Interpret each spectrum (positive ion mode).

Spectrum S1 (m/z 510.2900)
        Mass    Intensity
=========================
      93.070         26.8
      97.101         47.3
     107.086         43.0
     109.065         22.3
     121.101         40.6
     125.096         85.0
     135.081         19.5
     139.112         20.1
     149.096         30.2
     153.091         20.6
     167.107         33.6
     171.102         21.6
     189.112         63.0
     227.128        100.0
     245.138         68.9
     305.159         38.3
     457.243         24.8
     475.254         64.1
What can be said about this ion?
Ion C23H44NO11+, likely [M+NH4]+ of C23H40O11; structure open. Retention time: 168 s.
Peak assignments: 475.254: C23H39O10+ (loss of H2O + NH3); 457.243: C23H37O9+ (loss of 2 H2O + NH3); 305.159: C14H25O7+; 245.138: C12H21O5+; 227.128: C12H19O4+; 189.112: C9H17O4+; 171.102: C9H15O3+; 167.107: C10H15O2+; 153.091: C9H13O2+; 149.096: C10H13O+; 139.112: C9H15O+; 135.081: C9H11O+; 125.096: C8H13O+; 109.065: C7H9O+; 107.086: C8H11+; 97.101: C7H13+; 93.070: C7H9+

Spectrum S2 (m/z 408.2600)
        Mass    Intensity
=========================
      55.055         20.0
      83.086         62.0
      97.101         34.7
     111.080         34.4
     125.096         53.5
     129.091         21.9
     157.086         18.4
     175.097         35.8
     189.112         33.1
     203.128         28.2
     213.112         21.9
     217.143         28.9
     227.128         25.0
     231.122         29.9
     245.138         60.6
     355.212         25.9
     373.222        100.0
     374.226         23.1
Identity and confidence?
Ion C19H38NO8+, likely [M+NH4]+ of C19H34O8; structure open. Retention time: 168 s.
Peak assignments: 373.222: C19H33O7+ (loss of H2O + NH3); 355.212: C19H31O6+ (loss of 2 H2O + NH3); 245.138: C12H21O5+; 231.122: C11H19O5+; 217.143: C11H21O4+; 213.112: C11H17O4+; 203.128: C10H19O4+; 189.112: C9H17O4+; 175.097: C8H15O4+; 157.086: C8H13O3+; 129.091: C7H13O2+; 125.096: C8H13O+; 111.080: C7H11O+; 97.101: C7H13+; 83.086: C6H11+; 55.055: C4H7+

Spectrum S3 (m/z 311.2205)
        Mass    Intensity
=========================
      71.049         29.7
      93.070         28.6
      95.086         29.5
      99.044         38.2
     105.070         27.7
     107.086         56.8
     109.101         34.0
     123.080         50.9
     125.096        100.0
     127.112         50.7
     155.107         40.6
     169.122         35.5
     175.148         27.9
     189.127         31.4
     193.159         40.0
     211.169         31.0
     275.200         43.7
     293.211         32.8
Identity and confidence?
Ion formula C18H31O4+; adduct and structure open. Retention time: 168 s.
Peak assignments: 293.211: C18H29O3+ (loss of H2O); 275.200: C18H27O2+ (loss of 2 H2O); 211.169: C13H23O2+; 193.159: C13H21O+; 175.148: C13H19+; 169.122: C10H17O2+; 155.107: C9H15O2+; 127.112: C8H15O+; 125.096: C8H13O+; 123.080: C8H11O+; 109.101: C8H13+; 107.086: C8H11+; 105.070: C8H9+; 99.044: C5H7O2+; 95.086: C7H11+; 93.070: C7H9+; 71.049: C4H7O+

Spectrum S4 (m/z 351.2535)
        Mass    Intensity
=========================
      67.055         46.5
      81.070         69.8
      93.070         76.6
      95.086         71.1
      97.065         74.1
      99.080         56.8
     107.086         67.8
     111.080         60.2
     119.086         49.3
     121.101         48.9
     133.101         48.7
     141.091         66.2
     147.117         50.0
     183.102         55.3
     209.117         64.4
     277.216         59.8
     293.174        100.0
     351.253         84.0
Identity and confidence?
Ion formula C21H35O4+; adduct and structure open. Retention time: 169 s.
Peak assignments: 351.253: C21H35O4+ (precursor); 293.174: C17H25O4+ (loss of C4H10); 277.216: C18H29O2+ (loss of C3H6O2); 209.117: C12H17O3+; 183.102: C10H15O3+; 147.117: C11H15+; 141.091: C8H13O2+; 133.101: C10H13+; 119.086: C9H11+; 111.080: C7H11O+; 107.086: C8H11+; 99.080: C6H11O+; 97.065: C6H9O+; 95.086: C7H11+; 93.070: C7H9+; 81.070: C6H9+; 67.055: C5H7+

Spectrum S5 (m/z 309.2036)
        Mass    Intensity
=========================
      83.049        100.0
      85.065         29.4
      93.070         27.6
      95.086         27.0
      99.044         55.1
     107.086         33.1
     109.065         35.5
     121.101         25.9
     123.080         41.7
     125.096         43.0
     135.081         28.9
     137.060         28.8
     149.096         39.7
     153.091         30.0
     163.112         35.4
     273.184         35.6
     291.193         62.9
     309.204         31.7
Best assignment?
Ion formula C18H29O4+; adduct and structure open. Retention time: 169 s.
Peak assignments: 309.204: C18H29O4+ (precursor); 273.184: C18H25O2+ (loss of 2 H2O); 163.112: C11H15O+; 153.091: C9H13O2+; 149.096: C10H13O+; 137.060: C8H9O2+; 135.081: C9H11O+; 125.096: C8H13O+; 123.080: C8H11O+; 109.065: C7H9O+; 107.086: C8H11+; 99.044: C5H7O2+; 95.086: C7H11+; 93.070: C7H9+; 85.065: C5H9O+; 83.049: C5H7O+

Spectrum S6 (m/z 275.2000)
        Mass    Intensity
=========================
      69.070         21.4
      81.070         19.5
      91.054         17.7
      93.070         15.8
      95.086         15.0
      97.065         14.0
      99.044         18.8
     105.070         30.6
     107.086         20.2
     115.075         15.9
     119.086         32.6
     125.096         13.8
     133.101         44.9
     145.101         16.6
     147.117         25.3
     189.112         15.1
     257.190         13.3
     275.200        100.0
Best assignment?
Ion formula C18H27O2+; adduct and structure open. Class: Fatty Acyls. Retention time: 170 s.
Peak assignments: 275.200: C18H27O2+ (precursor); 257.190: C18H25O+ (loss of H2O); 147.117: C11H15+; 145.101: C11H13+; 133.101: C10H13+; 125.096: C8H13O+; 119.086: C9H11+; 115.075: C6H11O2+; 107.086: C8H11+; 105.070: C8H9+; 99.044: C5H7O2+; 97.065: C6H9O+; 95.086: C7H11+; 93.070: C7H9+; 91.054: C7H7+; 81.070: C6H9+; 69.070: C5H9+

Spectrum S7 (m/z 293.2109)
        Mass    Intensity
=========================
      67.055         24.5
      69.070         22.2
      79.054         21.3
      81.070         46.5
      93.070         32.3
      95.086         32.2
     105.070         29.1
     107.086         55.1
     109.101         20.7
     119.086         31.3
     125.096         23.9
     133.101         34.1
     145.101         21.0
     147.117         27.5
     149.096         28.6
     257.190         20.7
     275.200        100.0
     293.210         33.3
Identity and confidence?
Ion formula C18H29O3+; adduct and structure open. Retention time: 170 s.
Peak assignments: 293.210: C18H29O3+ (precursor); 275.200: C18H27O2+ (loss of H2O); 257.190: C18H25O+ (loss of 2 H2O); 149.096: C10H13O+; 147.117: C11H15+; 145.101: C11H13+; 133.101: C10H13+; 125.096: C8H13O+; 119.086: C9H11+; 109.101: C8H13+; 107.086: C8H11+; 105.070: C8H9+; 95.086: C7H11+; 93.070: C7H9+; 81.070: C6H9+; 79.054: C6H7+; 69.070: C5H9+; 67.055: C5H7+

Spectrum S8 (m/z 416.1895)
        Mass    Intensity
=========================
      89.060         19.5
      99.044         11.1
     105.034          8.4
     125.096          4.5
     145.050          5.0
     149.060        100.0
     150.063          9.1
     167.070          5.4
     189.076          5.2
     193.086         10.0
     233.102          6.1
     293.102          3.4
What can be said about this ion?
Ion C19H30NO9+, likely [M+NH4]+ of C19H26O9; structure open. Class: Benzene and substituted derivatives. Retention time: 173 s.
Candidates for C19H26O9 [M+NH4]+, with the chance of each: O=C(CCC(=O)OCCOCCOC(=O)c1ccccc1)OCCOCCO (in silico) (0.21); not listed (0.79)
Peak assignments: 233.102: C10H17O6+; 193.086: C11H13O3+; 189.076: C8H13O5+; 167.070: C9H11O3+; 149.060: C9H9O2+; 145.050: C6H9O4+; 125.096: C8H13O+; 105.034: C7H5O+; 99.044: C5H7O2+; 89.060: C4H9O2+

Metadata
Sample origin: Homo sapiens
Mass spectrometer: Q Exactive
Study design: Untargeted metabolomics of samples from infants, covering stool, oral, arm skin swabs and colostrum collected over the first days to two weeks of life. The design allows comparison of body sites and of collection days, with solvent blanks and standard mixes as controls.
Time: day 7
Method: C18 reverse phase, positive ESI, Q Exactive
Material: arm skin swab
Extract: ethanol-water (9:1)
